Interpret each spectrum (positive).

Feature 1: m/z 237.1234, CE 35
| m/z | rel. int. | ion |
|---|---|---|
| 84.0807 | 14 | C5H10N+ |
| 137.0597 | 20 | C8H9O2+ |
| 148.1121 | 100 | C10H14N+ (C2H3NO3 lost) |
| 151.0867 | 10 | C8H11N2O+ (C4H6O2 lost) |
| 158.0965 | 13 | C11H12N+ (CH5NO3 lost) |
| 175.1230 | 96 | C11H15N2+ (CH2O3 lost) |
| 176.1263 | 14 |  |
| 196.0458 | 12 |  |
| 219.1126 | 11 | C12H15N2O2+ (H2O lost) |
| 237.1230 | 13 | precursor |
Annotation: The ion is C12H17N2O3+. (p = 1.00). Observed at 262 s.
Ranked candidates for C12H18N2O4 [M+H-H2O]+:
  25% pyrraline, NC(CCCCn1c(C=O)ccc1CO)C(=O)O
  75% not listed

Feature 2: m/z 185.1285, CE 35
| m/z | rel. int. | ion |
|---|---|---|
| 100.0756 | 6 | C5H10NO+ (C4H7NO lost) |
| 125.1073 | 24 | C7H13N2+ (C2H4O2 lost) |
| 126.0912 | 100 | C7H12NO+ (C2H5NO lost) |
| 127.0946 | 8 |  |
| 143.1178 | 20 | C7H15N2O+ (C2H2O lost) |
| 185.1283 | 23 | precursor |
Annotation: The ion is C9H17N2O2+. (p = 1.00). Observed at 264 s.

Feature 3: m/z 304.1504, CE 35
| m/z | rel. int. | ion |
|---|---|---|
| 70.0287 | 21 | C3H4NO+ |
| 86.0964 | 100 | C5H12N+ |
| 101.0597 | 31 | C5H9O2+ |
| 127.0501 | 25 | C5H7N2O2+ |
| 132.1018 | 58 | C6H14NO2+ |
| 143.1178 | 31 | C7H15N2O+ |
| 145.0607 | 47 | C5H9N2O3+ |
| 173.0556 | 28 | C6H9N2O4+ |
| 189.1233 | 21 | C8H17N2O3+ |
| 240.1343 | 24 | C11H18N3O3+ (CH2O2 + H2O lost) |
Annotation: Likely formula C12H21N3O6 ([M+H]+, ion C12H22N3O6+). (p = 0.98). Observed at 264 s.
Ranked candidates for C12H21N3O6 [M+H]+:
  16% Asp-Gly-Leu, CC(C)CC(NC(=O)CNC(=O)C(N)CC(=O)O)C(=O)O
  9% Asp-Gly-Ile, CCC(C)C(NC(=O)CNC(=O)C(N)CC(=O)O)C(=O)O
  75% not listed

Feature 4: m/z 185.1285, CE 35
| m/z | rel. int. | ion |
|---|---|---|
| 98.0602 | 2 |  |
| 100.0757 | 7 | C5H10NO+ (C4H7NO lost) |
| 125.1073 | 25 | C7H13N2+ (C2H4O2 lost) |
| 126.0913 | 100 | C7H12NO+ (C2H5NO lost) |
| 127.0946 | 7 |  |
| 143.1179 | 21 | C7H15N2O+ (C2H2O lost) |
| 185.1284 | 23 | precursor |
Annotation: The ion is C9H17N2O2+. (p = 1.00). Observed at 263 s.

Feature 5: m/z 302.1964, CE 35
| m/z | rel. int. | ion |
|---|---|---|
| 60.0807 | 23 | C3H10N+ |
| 85.0284 | 100 | C4H5O2+ |
| 86.0964 | 15 | C5H12N+ |
| 95.0855 | 18 | C7H11+ |
| 103.0389 | 12 | C4H7O3+ |
| 123.0804 | 21 | C8H11O+ |
| 132.1018 | 10 | C6H14NO2+ |
| 141.0909 | 10 | C8H13O2+ |
| 225.0758 | 16 |  |
| 302.1959 | 37 | precursor |
Annotation: Fragments are those of a acylcarnitine. Mass fits CAR 8:1;O, C15H27NO5, as [M+H]+. Observed at 263 s.

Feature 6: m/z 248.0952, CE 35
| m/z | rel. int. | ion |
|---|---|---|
| 83.0491 | 19 | C5H7O+ |
| 107.0491 | 100 | C7H7O+ |
| 109.0285 | 14 | C6H5O2+ |
| 125.0597 | 22 | C7H9O2+ |
| 135.0441 | 65 | C8H7O2+ |
| 153.0547 | 52 | C8H9O3+ (C2H9NOS lost) |
| 171.0652 | 88 | C8H11O4+ (C2H7NS lost) |
| 172.0687 | 9 |  |
| 231.0686 | 84 | C10H15O4S+ (NH3 lost) |
| 232.0723 | 11 |  |
Annotation: The ion is C10H18NO4S+. (p = 0.97). Observed at 264 s.

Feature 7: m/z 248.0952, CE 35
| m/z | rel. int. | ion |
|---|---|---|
| 79.0542 | 11 | C6H7+ |
| 83.0491 | 15 | C5H7O+ |
| 107.0491 | 100 | C7H7O+ |
| 109.0284 | 9 | C6H5O2+ |
| 125.0597 | 22 | C7H9O2+ |
| 135.0440 | 65 | C8H7O2+ |
| 153.0547 | 55 | C8H9O3+ (C2H9NOS lost) |
| 171.0652 | 83 | C8H11O4+ (C2H7NS lost) |
| 231.0686 | 77 | C10H15O4S+ (NH3 lost) |
| 232.0721 | 12 |  |
Annotation: The ion is C10H18NO4S+. (p = 0.99). Observed at 263 s.

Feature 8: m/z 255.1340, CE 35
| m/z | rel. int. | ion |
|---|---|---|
| 84.0808 | 27 | C5H10N+ |
| 148.1121 | 40 | C10H14N+ |
| 150.0914 | 29 | C9H12NO+ |
| 151.0866 | 100 | C8H11N2O+ |
| 168.1132 | 92 |  |
| 175.1230 | 41 | C11H15N2+ (CH4O4 lost) |
| 210.1237 | 33 |  |
| 213.1235 | 28 | C10H17N2O3+ (C2H2O lost) |
| 214.1178 | 13 |  |
| 255.1335 | 12 | precursor |
Annotation: Likely formula C12H18N2O4 ([M+H]+, ion C12H19N2O4+). Likely class: Carboxylic acids and derivatives. (p = 0.96). Observed at 263 s.

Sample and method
Acquired on: Thermo Orbitrap Exploris 480
Run type: pooled QC
This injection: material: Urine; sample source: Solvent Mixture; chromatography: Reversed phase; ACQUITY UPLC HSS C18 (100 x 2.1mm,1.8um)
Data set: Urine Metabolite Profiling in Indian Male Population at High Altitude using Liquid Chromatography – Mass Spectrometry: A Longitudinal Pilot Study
